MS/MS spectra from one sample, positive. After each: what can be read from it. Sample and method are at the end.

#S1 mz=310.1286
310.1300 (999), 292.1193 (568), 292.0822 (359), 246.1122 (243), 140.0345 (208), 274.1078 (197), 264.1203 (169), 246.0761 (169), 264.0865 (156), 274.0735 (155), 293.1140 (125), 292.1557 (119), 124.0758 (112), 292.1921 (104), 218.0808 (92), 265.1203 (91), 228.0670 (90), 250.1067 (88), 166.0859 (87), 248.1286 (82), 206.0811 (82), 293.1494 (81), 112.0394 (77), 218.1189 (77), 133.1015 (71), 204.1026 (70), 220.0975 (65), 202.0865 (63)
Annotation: Composition C15H20NO6+; not identified further. RT = 170 s.
Peak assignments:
- 112.0394: C5H6NO2+ loss of C10H14O4
- 124.0758: C7H10NO+ loss of C8H10O5
- 133.1015: C10H13+ loss of C5H7NO6
- 140.0345: C6H6NO3+ loss of C9H14O3
- 166.0859: C9H12NO2+ loss of C6H8O4
- 202.0865: C12H12NO2+ loss of C3H8O4
- 204.1026: C12H14NO2+ loss of C3H6O4
- 206.0811: C11H12NO3+ loss of C4H8O3
- 218.0808: C12H12NO3+ loss of C3H8O3
- 220.0975: C12H14NO3+ loss of C3H6O3
- 246.0761: C13H12NO4+ loss of C2H8O2
- 246.1122: C14H16NO3+ loss of CH2O2 + H2O
- 248.1286: C14H18NO3+ loss of CH2O3
- 250.1067: C13H16NO4+ loss of C2H4O2
- 264.0865: C13H14NO5+ loss of C2H6O
- 274.1078: C15H16NO4+ loss of 2 H2O
- 292.1193: C15H18NO5+ loss of H2O
- 310.1300: C15H20NO6+ precursor

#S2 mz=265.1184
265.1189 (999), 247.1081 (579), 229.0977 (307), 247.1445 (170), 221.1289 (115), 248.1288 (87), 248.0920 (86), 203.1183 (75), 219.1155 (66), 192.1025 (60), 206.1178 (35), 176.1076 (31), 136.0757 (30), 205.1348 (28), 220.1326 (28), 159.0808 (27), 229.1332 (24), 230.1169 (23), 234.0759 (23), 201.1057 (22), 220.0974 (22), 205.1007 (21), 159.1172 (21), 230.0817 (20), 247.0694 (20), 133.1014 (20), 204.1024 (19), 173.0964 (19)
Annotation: Composition C13H17N2O4+; not identified further. RT = 172 s.
Peak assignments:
- 136.0757: C8H10NO+ loss of C5H7NO3
- 159.0808: C11H11O+ loss of C2H6N2O3
- 176.1076: C11H14NO+ loss of C2H3NO3
- 192.1025: C11H14NO2+ loss of C2H3NO2
- 203.1183: C12H15N2O+ loss of CH2O3
- 206.1178: C12H16NO2+ loss of CHNO2
- 221.1289: C12H17N2O2+ loss of CO2
- 229.0977: C13H13N2O2+ loss of 2 H2O
- 247.1081: C13H15N2O3+ loss of H2O
- 248.0920: C13H14NO4+ loss of NH3
- 265.1189: C13H17N2O4+ precursor

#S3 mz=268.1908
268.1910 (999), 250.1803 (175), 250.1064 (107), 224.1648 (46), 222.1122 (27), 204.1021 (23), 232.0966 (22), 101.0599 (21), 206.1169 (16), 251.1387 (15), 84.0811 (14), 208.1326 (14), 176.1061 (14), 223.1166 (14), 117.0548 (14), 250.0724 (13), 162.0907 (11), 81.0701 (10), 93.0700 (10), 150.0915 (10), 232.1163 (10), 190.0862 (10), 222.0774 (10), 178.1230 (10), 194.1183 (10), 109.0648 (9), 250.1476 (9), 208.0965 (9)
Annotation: Composition C15H26NO3+; not identified further. RT = 173 s.
Peak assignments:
- 81.0701: C6H9+ loss of C9H17NO3
- 84.0811: C5H10N+ loss of C10H16O3
- 93.0700: C7H9+ loss of C8H17NO3
- 101.0599: C5H9O2+ loss of C10H17NO
- 109.0648: C7H9O+ loss of C8H17NO2
- 117.0548: C5H9O3+ loss of C10H17N
- 150.0915: C9H12NO+ loss of C6H14O2
- 178.1230: C11H16NO+ loss of C4H10O2
- 194.1183: C11H16NO2+ loss of C4H10O
- 206.1169: C12H16NO2+ loss of C3H10O
- 208.1326: C12H18NO2+ loss of C3H8O
- 224.1648: C13H22NO2+ loss of C2H4O
- 250.1803: C15H24NO2+ loss of H2O
- 268.1910: C15H26NO3+ precursor

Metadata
Source given for the study: environmental samples
MS platform: Q Exactive
Preparation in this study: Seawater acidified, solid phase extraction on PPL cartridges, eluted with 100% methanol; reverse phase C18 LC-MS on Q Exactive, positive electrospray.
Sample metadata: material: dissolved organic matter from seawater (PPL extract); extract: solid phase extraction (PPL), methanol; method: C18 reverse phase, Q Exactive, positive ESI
Dataset: Lab ETNP 2017 and 2018
Keywords: DOM, marine metabolomes
